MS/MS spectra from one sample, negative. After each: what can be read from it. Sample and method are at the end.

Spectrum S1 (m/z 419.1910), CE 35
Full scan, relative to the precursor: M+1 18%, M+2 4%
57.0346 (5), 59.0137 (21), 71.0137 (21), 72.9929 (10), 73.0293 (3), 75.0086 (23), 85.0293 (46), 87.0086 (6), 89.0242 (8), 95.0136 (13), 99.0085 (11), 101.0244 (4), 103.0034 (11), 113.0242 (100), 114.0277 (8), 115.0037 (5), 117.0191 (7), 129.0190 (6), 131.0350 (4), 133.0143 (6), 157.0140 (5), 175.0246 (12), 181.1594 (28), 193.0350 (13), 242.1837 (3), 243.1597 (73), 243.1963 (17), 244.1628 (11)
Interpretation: C19H31O10-; most likely C19H32O10 as [M-H]-. No structure assigned. Confidence 0.97. It comes off at 448 s.
Annotated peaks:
57.0346: C3H5O-
59.0137: C2H3O2-
71.0137: C3H3O2-
72.9929: C2HO3-
75.0086: C2H3O3-
85.0293: C4H5O2-
87.0086: C3H3O3-
89.0242: C3H5O3-
95.0136: C5H3O2-
99.0085: C4H3O3-
103.0034: C3H3O4-
113.0242: C5H5O3-
115.0037: C4H3O4-
117.0191: C4H5O4-
129.0190: C5H5O4-
133.0143: C4H5O5-
157.0140: C6H5O5-
175.0246: C6H7O6-
181.1594: C12H21O-
193.0350: C6H9O7-
243.1597: C13H23O4- (loss of C6H8O6)
243.1963: C14H27O3- (loss of C5H4O7)

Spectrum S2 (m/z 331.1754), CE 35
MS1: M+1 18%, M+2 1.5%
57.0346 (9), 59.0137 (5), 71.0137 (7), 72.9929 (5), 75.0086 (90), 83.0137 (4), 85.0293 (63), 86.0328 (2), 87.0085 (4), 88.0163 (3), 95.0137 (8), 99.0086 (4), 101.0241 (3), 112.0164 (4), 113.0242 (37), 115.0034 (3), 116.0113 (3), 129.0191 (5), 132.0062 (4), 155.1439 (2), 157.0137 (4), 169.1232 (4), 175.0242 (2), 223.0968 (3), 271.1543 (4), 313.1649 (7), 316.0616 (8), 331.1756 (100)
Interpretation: C16H27O7-; most likely C16H28O7 as [M-H]-. No structure assigned. Confidence 0.98. It comes off at 447 s.
Structure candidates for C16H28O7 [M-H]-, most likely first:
CC1CCC(C(C)C)C(OC2OC(C(=O)O)C(O)C(O)C2O)C1 (35%)
not listed (65%)
Annotated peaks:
57.0346: C3H5O-
59.0137: C2H3O2-
71.0137: C3H3O2-
72.9929: C2HO3-
75.0086: C2H3O3-
85.0293: C4H5O2-
95.0137: C5H3O2-
113.0242: C5H5O3-
129.0191: C5H5O4-
157.0137: C6H5O5- (loss of C10H22O2)
169.1232: C10H17O2- (loss of C6H10O5)
271.1543: C14H23O5- (loss of C2H4O2)
313.1649: C16H25O6- (loss of H2O)
331.1756: C16H27O7- precursor

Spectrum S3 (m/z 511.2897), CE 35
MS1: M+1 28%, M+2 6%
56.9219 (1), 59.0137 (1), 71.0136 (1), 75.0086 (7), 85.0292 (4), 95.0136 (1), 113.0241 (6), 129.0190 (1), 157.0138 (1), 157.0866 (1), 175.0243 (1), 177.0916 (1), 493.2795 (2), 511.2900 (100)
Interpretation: C27H43O9-; most likely C27H44O9 as [M-H]-. No structure assigned. Likely class: Steroids and steroid derivatives. Confidence 0.99. It comes off at 448 s.
Structure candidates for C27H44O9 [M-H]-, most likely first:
CC12CCC(O)CC1CCC1C2CCC2(C)C(C(CO)OC3OC(C(=O)O)C(O)C(O)C3O)CCC12 (18%)
Pregnanetriol 3a-O-b-glucuronide, CC(O)C1(O)CCC2C3CCC4CC(OC5OC(C(=O)O)C(O)C(O)C5O)CCC4(C)C3CCC21C (9%)
CC(O)C1CCC2C3CC(OC4OC(C(=O)O)C(O)C(O)C4O)C4CC(O)CCC4(C)C3CCC12C (7%)
CC(O)C1CCC2C3CC(O)C4CC(OC5OC(C(=O)O)C(O)C(O)C5O)CCC4(C)C3CCC12C (6%)
CC(OC1OC(C(=O)O)C(O)C(O)C1O)C1CCC2C3CC(O)C4CC(O)CCC4(C)C3CCC12C (3%)
not listed (57%)
Annotated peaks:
59.0137: C2H3O2-
71.0136: C3H3O2-
75.0086: C2H3O3-
85.0292: C4H5O2-
95.0136: C5H3O2-
113.0241: C5H5O3-
129.0190: C5H5O4-
157.0138: C6H5O5-
157.0866: C8H13O3-
175.0243: C6H7O6-
177.0916: C11H13O2-
493.2795: C27H41O8- (loss of H2O)
511.2900: C27H43O9- precursor

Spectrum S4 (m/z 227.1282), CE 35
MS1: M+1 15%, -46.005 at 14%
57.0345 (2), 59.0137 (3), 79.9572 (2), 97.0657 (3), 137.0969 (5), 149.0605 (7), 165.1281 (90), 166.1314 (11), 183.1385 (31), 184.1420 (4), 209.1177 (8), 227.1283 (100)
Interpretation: Level 3: related to the [M-H]- ion of Undecanedioic acid, O=C(O)CCCCCCCCCC(=O)O, with +C (+12.0000 Da). Formula C12H20O4, [M-H]-. The scaffold is a hypothesis. It comes off at 447 s.
Annotated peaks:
57.0345: C3H5O- (loss of C9H14O3)
97.0657: C6H9O- (loss of C6H10O3)
137.0969: C9H13O- (loss of C3H6O3)
165.1281: C11H17O- (loss of CH2O3)
183.1385: C11H19O2- (loss of CO2)
209.1177: C12H17O3- (loss of H2O)
227.1283: C12H19O4- precursor

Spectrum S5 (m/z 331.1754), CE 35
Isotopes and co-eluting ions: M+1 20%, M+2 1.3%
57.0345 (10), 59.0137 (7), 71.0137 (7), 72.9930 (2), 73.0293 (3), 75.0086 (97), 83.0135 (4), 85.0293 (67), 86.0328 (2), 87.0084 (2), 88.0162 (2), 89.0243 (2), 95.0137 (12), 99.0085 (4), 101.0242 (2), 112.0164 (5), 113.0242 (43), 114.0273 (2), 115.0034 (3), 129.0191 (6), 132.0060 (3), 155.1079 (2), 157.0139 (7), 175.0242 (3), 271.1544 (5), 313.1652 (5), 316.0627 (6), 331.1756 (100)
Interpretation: C16H27O7-; most likely C16H28O7 as [M-H]-. No structure assigned. Confidence 0.99. It comes off at 446 s.
Structure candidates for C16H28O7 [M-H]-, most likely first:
CC1CCC(C(C)C)C(OC2OC(C(=O)O)C(O)C(O)C2O)C1 (35%)
not listed (65%)
Annotated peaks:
57.0345: C3H5O-
59.0137: C2H3O2-
71.0137: C3H3O2-
75.0086: C2H3O3-
83.0135: C4H3O2-
85.0293: C4H5O2-
95.0137: C5H3O2-
99.0085: C4H3O3-
113.0242: C5H5O3-
129.0191: C5H5O4-
157.0139: C6H5O5- (loss of C10H22O2)
271.1544: C14H23O5- (loss of C2H4O2)
313.1652: C16H25O6- (loss of H2O)
331.1756: C16H27O7- precursor

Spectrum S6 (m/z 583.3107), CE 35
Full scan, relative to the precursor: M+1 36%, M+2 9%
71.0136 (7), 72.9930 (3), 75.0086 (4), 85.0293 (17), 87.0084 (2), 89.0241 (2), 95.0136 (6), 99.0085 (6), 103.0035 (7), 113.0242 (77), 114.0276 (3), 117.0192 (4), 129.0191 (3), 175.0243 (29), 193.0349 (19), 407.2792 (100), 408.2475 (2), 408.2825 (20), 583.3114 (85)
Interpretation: Composition C30H47O11-; not identified further. Likely class: Steroids and steroid derivatives. Confidence 0.99. It comes off at 447 s.
Annotated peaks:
71.0136: C3H3O2-
75.0086: C2H3O3-
85.0293: C4H5O2-
95.0136: C5H3O2-
99.0085: C4H3O3-
103.0035: C3H3O4-
113.0242: C5H5O3-
175.0243: C6H7O6-
193.0349: C6H9O7-
407.2792: C24H39O5- (loss of C6H8O6)
583.3114: C30H47O11- precursor

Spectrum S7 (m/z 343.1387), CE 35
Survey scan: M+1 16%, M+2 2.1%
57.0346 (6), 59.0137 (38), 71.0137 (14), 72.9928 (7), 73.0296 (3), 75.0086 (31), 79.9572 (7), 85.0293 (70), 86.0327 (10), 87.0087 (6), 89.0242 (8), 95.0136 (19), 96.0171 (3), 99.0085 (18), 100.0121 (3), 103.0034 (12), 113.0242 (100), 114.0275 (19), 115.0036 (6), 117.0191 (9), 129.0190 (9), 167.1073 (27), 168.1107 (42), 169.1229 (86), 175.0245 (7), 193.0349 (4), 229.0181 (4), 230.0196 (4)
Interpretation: C16H23O8-; most likely C16H24O8 as [M-H]-. No structure assigned. Confidence 0.98. It comes off at 446 s.
Annotated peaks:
57.0346: C3H5O-
59.0137: C2H3O2-
71.0137: C3H3O2-
72.9928: C2HO3-
75.0086: C2H3O3-
85.0293: C4H5O2-
87.0087: C3H3O3-
89.0242: C3H5O3-
95.0136: C5H3O2-
99.0085: C4H3O3-
103.0034: C3H3O4-
113.0242: C5H5O3-
115.0036: C4H3O4-
117.0191: C4H5O4-
129.0190: C5H5O4-
167.1073: C10H15O2- (loss of C6H8O6)
169.1229: C10H17O2- (loss of C6H6O6)
175.0245: C6H7O6- (loss of C10H16O2)

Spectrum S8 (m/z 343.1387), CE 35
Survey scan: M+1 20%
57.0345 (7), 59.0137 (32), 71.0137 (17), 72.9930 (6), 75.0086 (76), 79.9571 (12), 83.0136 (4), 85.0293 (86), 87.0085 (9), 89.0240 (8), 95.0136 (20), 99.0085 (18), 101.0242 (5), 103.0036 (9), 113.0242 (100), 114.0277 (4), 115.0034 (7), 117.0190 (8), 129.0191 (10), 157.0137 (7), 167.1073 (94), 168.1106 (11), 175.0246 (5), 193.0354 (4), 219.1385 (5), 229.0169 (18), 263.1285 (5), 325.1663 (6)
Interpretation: C16H23O8-; most likely C16H24O8 as [M-H]-. No structure assigned. Confidence 0.98. It comes off at 447 s.
Annotated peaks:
57.0345: C3H5O-
59.0137: C2H3O2-
71.0137: C3H3O2-
72.9930: C2HO3-
75.0086: C2H3O3-
83.0136: C4H3O2-
85.0293: C4H5O2-
87.0085: C3H3O3-
89.0240: C3H5O3-
95.0136: C5H3O2-
99.0085: C4H3O3-
101.0242: C4H5O3-
103.0036: C3H3O4-
113.0242: C5H5O3-
115.0034: C4H3O4-
117.0190: C4H5O4-
129.0191: C5H5O4-
157.0137: C6H5O5- (loss of C10H18O3)
167.1073: C10H15O2- (loss of C6H8O6)
175.0246: C6H7O6- (loss of C10H16O2)
193.0354: C6H9O7- (loss of C10H14O)
219.1385: C14H19O2- (loss of C2H4O6)
263.1285: C15H19O4- (loss of CH4O4)

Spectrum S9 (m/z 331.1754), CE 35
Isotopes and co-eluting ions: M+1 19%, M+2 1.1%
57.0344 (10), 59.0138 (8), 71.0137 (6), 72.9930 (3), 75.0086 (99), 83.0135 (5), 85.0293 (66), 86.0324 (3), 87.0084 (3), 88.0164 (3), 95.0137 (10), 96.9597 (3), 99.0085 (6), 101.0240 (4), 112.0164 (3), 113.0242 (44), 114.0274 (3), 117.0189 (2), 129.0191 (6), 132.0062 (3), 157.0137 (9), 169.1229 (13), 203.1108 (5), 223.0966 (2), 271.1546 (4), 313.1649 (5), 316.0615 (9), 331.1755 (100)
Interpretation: Composition C16H27O7-; not identified further. Confidence 1.00. It comes off at 448 s.
Annotated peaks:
57.0344: C3H5O-
59.0138: C2H3O2-
71.0137: C3H3O2-
75.0086: C2H3O3-
83.0135: C4H3O2-
85.0293: C4H5O2-
95.0137: C5H3O2-
99.0085: C4H3O3-
113.0242: C5H5O3-
129.0191: C5H5O4-
157.0137: C6H5O5- (loss of C10H22O2)
169.1229: C10H17O2- (loss of C6H10O5)
313.1649: C16H25O6- (loss of H2O)
331.1755: C16H27O7- precursor

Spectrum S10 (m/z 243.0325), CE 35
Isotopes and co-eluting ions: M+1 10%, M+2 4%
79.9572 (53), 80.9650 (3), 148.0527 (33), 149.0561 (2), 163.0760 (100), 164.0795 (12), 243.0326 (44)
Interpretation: Composition C10H11O5S-; not identified further. Likely class: Organic sulfuric acids and derivatives. Confidence 1.00. It comes off at 448 s.
Annotated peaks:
148.0527: C9H8O2-•
163.0760: C10H11O2- (loss of SO3)
243.0326: C10H11O5S- precursor

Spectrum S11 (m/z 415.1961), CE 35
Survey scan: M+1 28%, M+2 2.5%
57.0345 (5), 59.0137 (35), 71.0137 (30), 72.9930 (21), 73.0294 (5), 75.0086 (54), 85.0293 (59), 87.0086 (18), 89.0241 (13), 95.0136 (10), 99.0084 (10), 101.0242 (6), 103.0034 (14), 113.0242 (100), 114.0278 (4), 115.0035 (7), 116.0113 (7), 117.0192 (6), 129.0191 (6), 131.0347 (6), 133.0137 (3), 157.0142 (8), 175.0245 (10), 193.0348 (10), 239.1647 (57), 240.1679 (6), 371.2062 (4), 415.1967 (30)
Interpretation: C20H31O9-; most likely C20H32O9 as [M-H]-. No structure assigned. Confidence 0.98. It comes off at 447 s.
Annotated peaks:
57.0345: C3H5O-
59.0137: C2H3O2-
71.0137: C3H3O2-
72.9930: C2HO3-
73.0294: C3H5O2-
75.0086: C2H3O3-
85.0293: C4H5O2-
87.0086: C3H3O3-
89.0241: C3H5O3-
95.0136: C5H3O2-
99.0084: C4H3O3-
101.0242: C4H5O3-
103.0034: C3H3O4-
113.0242: C5H5O3-
115.0035: C4H3O4-
117.0192: C4H5O4-
129.0191: C5H5O4-
131.0347: C5H7O4-
157.0142: C6H5O5-
175.0245: C6H7O6-
193.0348: C6H9O7-
239.1647: C14H23O3- (loss of C6H8O6)
371.2062: C19H31O7- (loss of CO2)
415.1967: C20H31O9- precursor

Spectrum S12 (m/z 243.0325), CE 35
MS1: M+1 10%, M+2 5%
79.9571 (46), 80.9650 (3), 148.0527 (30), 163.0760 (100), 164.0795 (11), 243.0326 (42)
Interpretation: Composition C10H11O5S-; not identified further. Likely class: Organic sulfuric acids and derivatives. Confidence 1.00. It comes off at 447 s.
Annotated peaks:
148.0527: C9H8O2-•
163.0760: C10H11O2- (loss of SO3)
243.0326: C10H11O5S- precursor

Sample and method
MS platform: Thermo Orbitrap Exploris 480
Study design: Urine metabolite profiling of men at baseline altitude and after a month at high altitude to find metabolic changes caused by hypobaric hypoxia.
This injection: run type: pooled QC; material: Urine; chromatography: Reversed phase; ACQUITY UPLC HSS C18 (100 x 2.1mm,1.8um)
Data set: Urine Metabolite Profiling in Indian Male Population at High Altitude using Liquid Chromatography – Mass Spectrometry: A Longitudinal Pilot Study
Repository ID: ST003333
